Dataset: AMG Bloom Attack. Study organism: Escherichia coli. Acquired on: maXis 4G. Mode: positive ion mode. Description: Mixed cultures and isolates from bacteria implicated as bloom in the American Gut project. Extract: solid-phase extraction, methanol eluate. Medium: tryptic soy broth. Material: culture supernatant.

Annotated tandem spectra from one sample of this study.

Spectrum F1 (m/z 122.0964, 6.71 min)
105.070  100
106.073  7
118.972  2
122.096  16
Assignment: Ion formula C8H12N+; adduct and structure open. (p = 1.00).
Assigned peaks: 122.096 = C8H12N+ precursor; 105.070 = C8H9+ (loss of NH3)

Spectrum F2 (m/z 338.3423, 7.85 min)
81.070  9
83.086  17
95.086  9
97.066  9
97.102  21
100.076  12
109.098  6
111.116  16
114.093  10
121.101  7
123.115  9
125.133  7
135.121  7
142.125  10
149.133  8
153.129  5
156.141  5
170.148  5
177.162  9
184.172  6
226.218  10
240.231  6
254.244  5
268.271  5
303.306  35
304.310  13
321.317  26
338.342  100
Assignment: C22H44NO+; most likely C22H43NO as [M+H]+. No structure assigned. Likely class: Fatty Acyls. (p = 0.95).
Assigned peaks: 338.342 = C22H44NO+ precursor; 321.317 = C22H41O+ (loss of NH3); 303.306 = C22H39+ (loss of H2O + NH3); 240.231 = C15H30NO+ (loss of C7H14); 226.218 = C14H28NO+ (loss of C8H16); 177.162 = C13H21+ (loss of C9H23NO); 149.133 = C11H17+ (loss of C11H27NO); 125.133 = C9H17+; 123.115 = C9H15+; 121.101 = C9H13+; 111.116 = C8H15+; 100.076 = C5H10NO+; 97.102 = C7H13+; 97.066 = C6H9O+; 95.086 = C7H11+; 83.086 = C6H11+; 81.070 = C6H9+

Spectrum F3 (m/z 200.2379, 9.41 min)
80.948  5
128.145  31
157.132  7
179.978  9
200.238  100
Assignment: Ion formula C13H30N+; adduct and structure open. Likely class: Organonitrogen compounds. (p = 0.93).
Assigned peaks: 200.238 = C13H30N+ precursor; 128.145 = C8H18N+ (loss of C5H12)

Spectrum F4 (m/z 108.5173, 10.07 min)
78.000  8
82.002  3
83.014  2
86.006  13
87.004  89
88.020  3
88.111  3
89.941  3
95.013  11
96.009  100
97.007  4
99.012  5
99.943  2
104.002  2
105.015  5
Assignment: Not annotated.

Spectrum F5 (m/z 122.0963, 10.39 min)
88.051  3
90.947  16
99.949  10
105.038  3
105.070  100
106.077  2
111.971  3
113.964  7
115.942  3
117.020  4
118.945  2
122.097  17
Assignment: Ion formula C8H12N+; adduct and structure open. Likely class: Benzene and substituted derivatives. (p = 0.98).
Assigned peaks: 122.097 = C8H12N+ precursor; 105.070 = C8H9+ (loss of NH3)

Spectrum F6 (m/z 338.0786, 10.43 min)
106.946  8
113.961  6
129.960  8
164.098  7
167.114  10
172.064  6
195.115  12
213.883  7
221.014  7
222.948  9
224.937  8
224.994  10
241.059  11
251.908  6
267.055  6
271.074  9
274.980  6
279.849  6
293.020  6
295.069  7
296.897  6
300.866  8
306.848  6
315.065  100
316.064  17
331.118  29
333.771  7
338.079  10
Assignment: No confident match or formula.

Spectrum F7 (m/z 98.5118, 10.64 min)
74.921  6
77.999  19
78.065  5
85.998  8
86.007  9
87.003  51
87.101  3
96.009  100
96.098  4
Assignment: Unassigned.

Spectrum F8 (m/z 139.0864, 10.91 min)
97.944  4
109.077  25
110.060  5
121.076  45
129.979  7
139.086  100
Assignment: C7H11N2O+; most likely C7H10N2O as [M+H]+. No structure assigned. (p = 0.92).
Possible structures for C7H10N2O [M+H]+ (probability): 15% (5-cyclopropyl-1H-imidazol-2-yl)methanol, OCc1ncc(C2CC2)[nH]1; 9% [2-(1H-imidazol-2-yl)cyclopropyl]methanol, OCC1CC1c1ncc[nH]1; 6% 3-(2-methyl-1H-imidazol-5-yl)prop-2-en-1-ol, Cc1ncc(C=CCO)[nH]1; 4% (5,6-dimethylpyrazin-2-yl)methanol, Cc1ncc(CO)nc1C; 66% none of these
Assigned peaks: 139.086 = C7H11N2O+ precursor; 121.076 = C7H9N2+ (loss of H2O); 110.060 = C6H8NO+ (loss of CH3N); 109.077 = C6H9N2+ (loss of CH2O)

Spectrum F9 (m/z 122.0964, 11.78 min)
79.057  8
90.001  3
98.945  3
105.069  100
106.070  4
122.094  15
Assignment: Ion formula C8H12N+; adduct and structure open. Likely class: Benzene and substituted derivatives. (p = 1.00).
Assigned peaks: 105.069 = C8H9+ (loss of NH3)

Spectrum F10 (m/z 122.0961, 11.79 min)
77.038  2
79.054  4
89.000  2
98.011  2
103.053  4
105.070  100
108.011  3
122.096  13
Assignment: Ion formula C8H12N+; adduct and structure open. Likely class: Benzene and substituted derivatives. (p = 1.00).
Assigned peaks: 122.096 = C8H12N+ precursor; 105.070 = C8H9+ (loss of NH3)

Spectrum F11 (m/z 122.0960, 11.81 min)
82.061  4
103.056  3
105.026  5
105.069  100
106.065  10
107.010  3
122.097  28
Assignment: Ion formula C8H12N+; adduct and structure open. (p = 0.91).
Assigned peaks: 122.097 = C8H12N+ precursor; 106.065 = C7H8N+ (loss of CH4); 105.069 = C8H9+ (loss of NH3)

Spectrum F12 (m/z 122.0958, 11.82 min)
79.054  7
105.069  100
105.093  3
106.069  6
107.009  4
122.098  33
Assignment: Ion formula C8H12N+; adduct and structure open. Likely class: Benzene and substituted derivatives. (p = 1.00).
Assigned peaks: 122.098 = C8H12N+ precursor; 105.069 = C8H9+ (loss of NH3); 79.054 = C6H7+ (loss of C2H5N)

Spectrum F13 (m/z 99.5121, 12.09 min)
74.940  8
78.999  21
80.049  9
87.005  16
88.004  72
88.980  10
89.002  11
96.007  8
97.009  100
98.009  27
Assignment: No confident match or formula.

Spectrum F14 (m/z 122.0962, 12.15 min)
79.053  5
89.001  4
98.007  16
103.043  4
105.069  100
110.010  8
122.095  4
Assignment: Ion formula C8H12N+; adduct and structure open. Likely class: Benzene and substituted derivatives. (p = 1.00).
Assigned peaks: 122.095 = C8H12N+ precursor; 105.069 = C8H9+ (loss of NH3); 79.053 = C6H7+ (loss of C2H5N)

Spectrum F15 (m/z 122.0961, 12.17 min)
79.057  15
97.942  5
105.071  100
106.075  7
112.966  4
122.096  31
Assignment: Ion formula C8H12N+; adduct and structure open. Likely class: Benzene and substituted derivatives. (p = 1.00).
Assigned peaks: 122.096 = C8H12N+ precursor; 105.071 = C8H9+ (loss of NH3)
